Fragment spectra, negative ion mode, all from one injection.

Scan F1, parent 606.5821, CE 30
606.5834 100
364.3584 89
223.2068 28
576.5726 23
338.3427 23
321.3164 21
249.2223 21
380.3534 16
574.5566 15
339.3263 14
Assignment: Composition C39H76NO3-; not identified further. (p = 1.00). RT = 17.8 min

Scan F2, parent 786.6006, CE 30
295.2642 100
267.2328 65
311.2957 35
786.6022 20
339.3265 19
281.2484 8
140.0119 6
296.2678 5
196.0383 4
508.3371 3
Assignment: Peaks explained: 295.2642 C19H35O2-, 267.2328 C17H31O2-. Level 3: PE 39:1 | C44H86NO8P | [M-H]-. RT = 17.9 min

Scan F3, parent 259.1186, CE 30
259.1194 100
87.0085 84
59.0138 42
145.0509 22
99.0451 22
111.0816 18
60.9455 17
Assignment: Fragment formulas: 145.0509 C6H9O4-, 99.0451 C5H7O2-, 87.0085 C3H3O3-, 59.0138 C2H3O2-. Composition C12H19O6-; not identified further. (p = 0.99). RT = 17.9 min

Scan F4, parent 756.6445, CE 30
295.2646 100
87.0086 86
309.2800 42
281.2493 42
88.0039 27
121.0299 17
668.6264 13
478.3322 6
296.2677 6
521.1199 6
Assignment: Unassigned. RT = 17.9 min

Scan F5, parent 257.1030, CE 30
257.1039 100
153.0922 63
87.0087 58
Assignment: Composition C12H17O6-; not identified further. (p = 0.94). RT = 17.8 min

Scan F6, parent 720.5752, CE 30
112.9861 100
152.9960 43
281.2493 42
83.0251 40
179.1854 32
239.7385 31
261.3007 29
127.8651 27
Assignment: Lipid Cer 39:1;O2 (C39H77NO3, [M+CF3COO]-); chains and positions are not fixed. This ion alone may not settle the call. (p = 0.92). RT = 17.9 min

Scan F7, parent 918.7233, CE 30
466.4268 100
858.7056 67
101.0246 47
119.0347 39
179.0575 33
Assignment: Peaks explained: 858.7056 C49H96NO10-, 466.4268 C29H56NO3-, 101.0246 C4H5O3-. Likely formula C49H97NO10 ([M+CH3COO]-, ion C51H100NO12-). (p = 0.98). RT = 17.8 min

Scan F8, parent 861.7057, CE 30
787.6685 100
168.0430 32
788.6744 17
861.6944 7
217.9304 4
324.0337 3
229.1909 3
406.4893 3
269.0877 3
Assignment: Assigned ions: 787.6685 C45H92N2O6P-, 168.0430 C4H11NO4P-. Lipid SM 41:0;O2 (C46H95N2O6P, [M+CH3COO]-); chains and positions are not fixed. (p = 0.98). RT = 17.9 min

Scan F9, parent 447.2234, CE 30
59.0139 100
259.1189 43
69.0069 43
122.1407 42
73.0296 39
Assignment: Composition C21H35O10-; not identified further. (p = 0.92). RT = 17.8 min

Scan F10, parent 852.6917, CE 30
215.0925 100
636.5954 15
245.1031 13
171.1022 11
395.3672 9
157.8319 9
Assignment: No confident match or formula. RT = 17.8 min

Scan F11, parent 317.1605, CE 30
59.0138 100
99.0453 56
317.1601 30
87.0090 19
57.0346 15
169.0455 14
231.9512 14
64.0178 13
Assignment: Composition C15H25O7-; not identified further. (p = 0.97). RT = 17.9 min

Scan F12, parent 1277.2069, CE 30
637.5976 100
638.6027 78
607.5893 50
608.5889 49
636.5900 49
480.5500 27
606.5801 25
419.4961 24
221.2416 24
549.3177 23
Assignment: Unknown. RT = 17.8 min

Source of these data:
Source: Caenorhabditis elegans
Instrument: Thermo Orbitrap ID-X Tribrid
Genotype: wild type
Material: whole worms (day 1 adults)
Medium: NGM plates with OP50, 51 mM NaCl
Time: day 1 adult
Method: negative mode lipidomics, C18
Run details: sample source: C.Elegans tissue
Dataset: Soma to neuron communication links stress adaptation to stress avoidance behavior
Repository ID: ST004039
